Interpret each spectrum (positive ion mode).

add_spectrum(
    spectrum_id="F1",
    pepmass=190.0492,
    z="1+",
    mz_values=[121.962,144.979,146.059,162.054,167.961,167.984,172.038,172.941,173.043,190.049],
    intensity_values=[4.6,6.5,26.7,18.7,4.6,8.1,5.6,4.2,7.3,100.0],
    assignment=["","","C9H8NO+ (CO2 lost)","C9H8NO2+ (CO lost)","","","C10H6NO2+ (H2O lost)","","","C10H8NO3+ precursor"]
)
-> Likely formula C10H7NO3 ([M+H]+, ion C10H8NO3+). (p = 0.91). RT = 2.0 min.
Candidates for C10H7NO3 [M+H]+, with the chance of each: oxepino[4,5-b]pyridine-3-carboxylic acid, O=C(O)c1cnc2c(c1)C=COC=C2 0.22 | 3-methyl-2-oxoindole-6-carboxylic acid, CC1=c2ccc(C(=O)O)cc2=NC1=O 0.08 | 1,5-benzoxazepine-7-carboxylic acid, O=C(O)c1ccc2c(c1)N=CC=CO2 0.08 | not listed 0.62

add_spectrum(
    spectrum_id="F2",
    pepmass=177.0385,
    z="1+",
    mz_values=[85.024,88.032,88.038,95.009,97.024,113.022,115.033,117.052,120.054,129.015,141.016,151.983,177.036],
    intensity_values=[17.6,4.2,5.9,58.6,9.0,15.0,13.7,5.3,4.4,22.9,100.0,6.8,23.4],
    assignment=["","","","","","C5H5O3+ (CH2O2 + H2O lost)","","","","","C6H5O4+ (2 H2O lost)","",""]
)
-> [M+H]+ of Ascorbic acid (C6H8O6); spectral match. O=C1OC(C(O)CO)C(O)=C1O. RT = 0.3 min

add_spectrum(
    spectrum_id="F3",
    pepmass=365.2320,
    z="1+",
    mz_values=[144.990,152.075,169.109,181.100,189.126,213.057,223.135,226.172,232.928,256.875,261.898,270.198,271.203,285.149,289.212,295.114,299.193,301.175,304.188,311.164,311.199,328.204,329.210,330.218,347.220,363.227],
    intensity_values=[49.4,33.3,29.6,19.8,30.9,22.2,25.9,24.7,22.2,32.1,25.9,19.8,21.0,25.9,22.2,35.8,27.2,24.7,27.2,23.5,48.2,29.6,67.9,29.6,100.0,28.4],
    assignment=["","","","C14H13+","C13H17O+","","","","","","","","C19H27O+ (C2H6O4 lost)","C18H21O3+ (C3H12O2 lost)","C19H29O2+ (C2H4O3 lost)","","","C19H25O3+ (C2H8O2 lost)","","","C21H27O2+ (3 H2O lost)","","C21H29O3+ (2 H2O lost)","","C21H31O4+ (H2O lost)",""]
)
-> The ion is C21H33O5+. (p = 0.93). RT = 3.0 min.
Candidates for C21H32O5 [M+H]+, with the chance of each: Tetrahydrocortisone, CC12CCC(O)CC1CCC1C2C(=O)CC2(C)C1CCC2(O)C(=O)CO 0.28 | 5beta-dihydrocortisol, CC12CCC(=O)CC1CCC1C2C(O)CC2(C)C1CCC2(O)C(=O)CO 0.09 | not listed 0.63

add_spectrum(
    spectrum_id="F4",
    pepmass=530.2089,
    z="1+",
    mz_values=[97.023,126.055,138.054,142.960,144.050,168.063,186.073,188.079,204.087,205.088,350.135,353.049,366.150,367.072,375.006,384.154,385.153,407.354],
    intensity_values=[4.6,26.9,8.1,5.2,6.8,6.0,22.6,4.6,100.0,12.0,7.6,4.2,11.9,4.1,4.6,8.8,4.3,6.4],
    assignment=["","C6H8NO2+","C7H8NO2+","","","C8H10NO3+","","","C8H14NO5+","","","","","C9H19O15+","","","",""]
)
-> Likely formula C20H35NO15 ([M+H]+, ion C20H36NO15+). (p = 0.97). RT = 0.3 min.
Candidates for C20H35NO15 [M+H]+, with the chance of each: globo-H, CC(=O)NC1C(O)OC(CO)C(O)C1OC1OC(CO)C(O)C(O)C1OC1OC(C)C(O)C(O)C1O 0.11 | not listed 0.89

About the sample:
Sample origin: Homo sapiens
Acquired on: maXis
Sample: material: urine; clinical group: healthy
Data set: DrugMetabolism
Accession: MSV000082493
